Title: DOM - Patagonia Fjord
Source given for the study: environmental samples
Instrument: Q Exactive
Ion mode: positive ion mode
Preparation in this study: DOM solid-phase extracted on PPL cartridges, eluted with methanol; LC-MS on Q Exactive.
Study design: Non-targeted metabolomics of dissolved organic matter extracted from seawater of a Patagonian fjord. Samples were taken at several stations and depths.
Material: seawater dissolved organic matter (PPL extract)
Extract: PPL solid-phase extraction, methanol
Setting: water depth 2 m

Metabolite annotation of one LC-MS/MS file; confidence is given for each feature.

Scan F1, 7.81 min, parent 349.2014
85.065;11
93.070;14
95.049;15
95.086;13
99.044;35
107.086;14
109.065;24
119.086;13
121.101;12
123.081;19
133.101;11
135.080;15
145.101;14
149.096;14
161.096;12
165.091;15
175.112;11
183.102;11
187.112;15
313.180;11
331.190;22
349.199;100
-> The ion is C20H29O5+.
Annotated peaks: 85.065 C5H9O+ | 93.070 C7H9+ | 95.049 C6H7O+ | 95.086 C7H11+ | 99.044 C5H7O2+ | 107.086 C8H11+ | 109.065 C7H9O+ | 119.086 C9H11+ | 145.101 C11H13+ | 161.096 C11H13O+ | 165.091 C10H13O2+ | 175.112 C12H15O+ | 183.102 C10H15O3+ | 187.112 C13H15O+ | 313.180 C20H25O3+ (2 H2O lost) | 331.190 C20H27O4+ (H2O lost) | 349.199 C20H29O5+ precursor

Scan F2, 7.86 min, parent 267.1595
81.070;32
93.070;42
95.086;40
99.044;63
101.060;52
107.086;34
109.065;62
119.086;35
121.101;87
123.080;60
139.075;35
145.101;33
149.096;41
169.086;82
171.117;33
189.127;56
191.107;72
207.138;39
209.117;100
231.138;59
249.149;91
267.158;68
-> The ion is C15H23O4+.
Annotated peaks: 81.070 C6H9+ | 93.070 C7H9+ | 95.086 C7H11+ | 99.044 C5H7O2+ | 101.060 C5H9O2+ | 107.086 C8H11+ | 109.065 C7H9O+ | 119.086 C9H11+ | 139.075 C8H11O2+ | 145.101 C11H13+ | 169.086 C9H13O3+ (C6H10O lost) | 171.117 C13H15+ (C2H8O4 lost) | 189.127 C13H17O+ (C2H6O3 lost) | 191.107 C12H15O2+ (C3H8O2 lost) | 207.138 C13H19O2+ (C2H4O2 lost) | 209.117 C12H17O3+ (C3H6O lost) | 231.138 C15H19O2+ (2 H2O lost) | 249.149 C15H21O3+ (H2O lost) | 267.158 C15H23O4+ precursor

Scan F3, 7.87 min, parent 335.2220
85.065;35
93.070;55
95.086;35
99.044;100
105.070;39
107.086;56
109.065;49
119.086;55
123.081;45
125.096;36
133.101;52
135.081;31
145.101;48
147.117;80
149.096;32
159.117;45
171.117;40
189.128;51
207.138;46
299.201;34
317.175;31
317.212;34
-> The ion is C20H31O4+.
Annotated peaks: 85.065 C5H9O+ | 93.070 C7H9+ | 95.086 C7H11+ | 99.044 C5H7O2+ | 105.070 C8H9+ | 107.086 C8H11+ | 109.065 C7H9O+ | 119.086 C9H11+ | 125.096 C8H13O+ | 145.101 C11H13+ | 147.117 C11H15+ | 159.117 C12H15+ | 171.117 C13H15+ | 189.128 C13H17O+ | 207.138 C13H19O2+ | 299.201 C20H27O2+ (2 H2O lost) | 317.212 C20H29O3+ (H2O lost)

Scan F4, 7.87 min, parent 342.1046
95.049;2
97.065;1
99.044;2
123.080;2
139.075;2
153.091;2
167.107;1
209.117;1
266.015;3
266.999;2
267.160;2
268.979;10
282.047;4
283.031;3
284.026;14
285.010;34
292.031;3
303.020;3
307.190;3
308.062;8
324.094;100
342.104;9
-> No confident match or formula.

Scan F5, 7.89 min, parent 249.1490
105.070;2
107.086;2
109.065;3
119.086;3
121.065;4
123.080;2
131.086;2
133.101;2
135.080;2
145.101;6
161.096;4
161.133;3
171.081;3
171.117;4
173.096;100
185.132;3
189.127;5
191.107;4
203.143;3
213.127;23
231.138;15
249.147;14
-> The ion is C15H21O3+.
Annotated peaks: 145.101 C11H13+ | 161.096 C11H13O+ (C4H8O2 lost) | 173.096 C12H13O+ (C3H8O2 lost) | 189.127 C13H17O+ (C2H4O2 lost) | 213.127 C15H17O+ (2 H2O lost) | 231.138 C15H19O2+ (H2O lost) | 249.147 C15H21O3+ precursor

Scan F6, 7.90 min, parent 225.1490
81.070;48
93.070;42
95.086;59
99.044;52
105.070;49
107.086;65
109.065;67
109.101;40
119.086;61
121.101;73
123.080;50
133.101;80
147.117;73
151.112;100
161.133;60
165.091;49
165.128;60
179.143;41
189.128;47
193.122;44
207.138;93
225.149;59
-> Likely formula C13H20O3 ([M+H]+, ion C13H21O3+).
Structure candidates for C13H20O3 [M+H]+, most likely first: Methyl jasmonate, CCC=CCC1C(=O)CCC1CC(=O)OC 0.22 | none of these 0.78
Annotated peaks: 81.070 C6H9+ | 93.070 C7H9+ | 95.086 C7H11+ | 99.044 C5H7O2+ | 105.070 C8H9+ | 107.086 C8H11+ | 109.065 C7H9O+ | 109.101 C8H13+ | 119.086 C9H11+ | 147.117 C11H15+ (C2H6O3 lost) | 151.112 C10H15O+ (C3H6O2 lost) | 161.133 C12H17+ (CH2O2 + H2O lost) | 165.091 C10H13O2+ (C3H8O lost) | 165.128 C11H17O+ (C2H4O2 lost) | 179.143 C12H19O+ (CH2O2 lost) | 189.128 C13H17O+ (2 H2O lost) | 193.122 C12H17O2+ (CH4O lost) | 207.138 C13H19O2+ (H2O lost) | 225.149 C13H21O3+ precursor

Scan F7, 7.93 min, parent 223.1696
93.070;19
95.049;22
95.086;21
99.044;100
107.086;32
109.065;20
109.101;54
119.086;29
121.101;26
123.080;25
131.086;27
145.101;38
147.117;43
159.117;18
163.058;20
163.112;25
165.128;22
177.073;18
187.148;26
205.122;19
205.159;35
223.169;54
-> Likely formula C14H22O2 ([M+H]+, ion C14H23O2+).
Annotated peaks: 93.070 C7H9+ | 95.049 C6H7O+ | 95.086 C7H11+ | 99.044 C5H7O2+ | 107.086 C8H11+ | 109.065 C7H9O+ | 109.101 C8H13+ | 119.086 C9H11+ | 145.101 C11H13+ (C3H10O2 lost) | 147.117 C11H15+ (C3H8O2 lost) | 159.117 C12H15+ (C2H8O2 lost) | 163.112 C11H15O+ (C3H8O lost) | 165.128 C11H17O+ (C3H6O lost) | 187.148 C14H19+ (2 H2O lost) | 205.159 C14H21O+ (H2O lost) | 223.169 C14H23O2+ precursor

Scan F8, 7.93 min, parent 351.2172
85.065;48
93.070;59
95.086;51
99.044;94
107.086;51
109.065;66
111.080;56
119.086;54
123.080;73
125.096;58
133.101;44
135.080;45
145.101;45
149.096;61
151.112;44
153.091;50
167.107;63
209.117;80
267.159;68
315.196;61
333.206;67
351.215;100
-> The ion is C20H31O5+.
Annotated peaks: 85.065 C5H9O+ | 93.070 C7H9+ | 95.086 C7H11+ | 99.044 C5H7O2+ | 107.086 C8H11+ | 109.065 C7H9O+ | 111.080 C7H11O+ | 119.086 C9H11+ | 125.096 C8H13O+ | 145.101 C11H13+ | 151.112 C10H15O+ | 153.091 C9H13O2+ | 167.107 C10H15O2+ | 209.117 C12H17O3+ | 267.159 C15H23O4+ (C5H8O lost) | 315.196 C20H27O3+ (2 H2O lost) | 333.206 C20H29O4+ (H2O lost) | 351.215 C20H31O5+ precursor

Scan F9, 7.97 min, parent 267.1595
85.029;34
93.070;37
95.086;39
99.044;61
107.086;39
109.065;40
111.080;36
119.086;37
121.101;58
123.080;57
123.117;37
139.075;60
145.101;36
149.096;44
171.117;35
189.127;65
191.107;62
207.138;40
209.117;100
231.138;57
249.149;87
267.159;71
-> The ion is C15H23O4+.
Annotated peaks: 85.029 C4H5O2+ | 93.070 C7H9+ | 95.086 C7H11+ | 99.044 C5H7O2+ | 107.086 C8H11+ | 109.065 C7H9O+ | 111.080 C7H11O+ | 119.086 C9H11+ | 123.117 C9H15+ | 139.075 C8H11O2+ | 145.101 C11H13+ | 171.117 C13H15+ (C2H8O4 lost) | 189.127 C13H17O+ (C2H6O3 lost) | 191.107 C12H15O2+ (C3H8O2 lost) | 207.138 C13H19O2+ (C2H4O2 lost) | 209.117 C12H17O3+ (C3H6O lost) | 231.138 C15H19O2+ (2 H2O lost) | 249.149 C15H21O3+ (H2O lost) | 267.159 C15H23O4+ precursor

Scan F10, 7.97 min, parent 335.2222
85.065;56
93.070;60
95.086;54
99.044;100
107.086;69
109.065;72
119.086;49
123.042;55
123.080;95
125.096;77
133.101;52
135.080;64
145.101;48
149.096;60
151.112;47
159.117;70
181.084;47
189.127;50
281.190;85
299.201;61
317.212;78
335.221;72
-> The ion is C20H31O4+.
Annotated peaks: 85.065 C5H9O+ | 93.070 C7H9+ | 95.086 C7H11+ | 99.044 C5H7O2+ | 107.086 C8H11+ | 109.065 C7H9O+ | 119.086 C9H11+ | 125.096 C8H13O+ | 145.101 C11H13+ | 151.112 C10H15O+ | 159.117 C12H15+ | 189.127 C13H17O+ | 281.190 C20H25O+ (3 H2O lost) | 299.201 C20H27O2+ (2 H2O lost) | 317.212 C20H29O3+ (H2O lost) | 335.221 C20H31O4+ precursor

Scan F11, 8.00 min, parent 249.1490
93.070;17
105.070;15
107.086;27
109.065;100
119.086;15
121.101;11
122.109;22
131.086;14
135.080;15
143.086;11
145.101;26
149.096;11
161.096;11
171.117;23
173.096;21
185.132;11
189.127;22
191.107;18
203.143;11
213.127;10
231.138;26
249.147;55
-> The ion is C15H21O3+.
Annotated peaks: 93.070 C7H9+ | 105.070 C8H9+ | 107.086 C8H11+ | 109.065 C7H9O+ | 119.086 C9H11+ | 131.086 C10H11+ | 143.086 C11H11+ | 145.101 C11H13+ | 161.096 C11H13O+ (C4H8O2 lost) | 171.117 C13H15+ (C2H6O3 lost) | 173.096 C12H13O+ (C3H8O2 lost) | 185.132 C14H17+ (CH2O2 + H2O lost) | 189.127 C13H17O+ (C2H4O2 lost) | 191.107 C12H15O2+ (C3H6O lost) | 203.143 C14H19O+ (CH2O2 lost) | 213.127 C15H17O+ (2 H2O lost) | 231.138 C15H19O2+ (H2O lost) | 249.147 C15H21O3+ precursor

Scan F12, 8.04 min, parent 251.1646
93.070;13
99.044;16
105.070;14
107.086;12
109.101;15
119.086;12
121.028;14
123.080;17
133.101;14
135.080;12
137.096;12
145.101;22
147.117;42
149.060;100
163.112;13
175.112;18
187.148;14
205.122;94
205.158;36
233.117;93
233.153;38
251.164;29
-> Likely formula C15H22O3 ([M+H]+, ion C15H23O3+).
Annotated peaks: 93.070 C7H9+ | 99.044 C5H7O2+ | 105.070 C8H9+ | 107.086 C8H11+ | 109.101 C8H13+ | 119.086 C9H11+ | 121.028 C7H5O2+ | 137.096 C9H13O+ | 145.101 C11H13+ | 147.117 C11H15+ | 149.060 C9H9O2+ | 163.112 C11H15O+ (C4H8O2 lost) | 175.112 C12H15O+ (C3H8O2 lost) | 187.148 C14H19+ (CH2O2 + H2O lost) | 205.122 C13H17O2+ (C2H6O lost) | 205.158 C14H21O+ (CH2O2 lost) | 233.153 C15H21O2+ (H2O lost) | 251.164 C15H23O3+ precursor
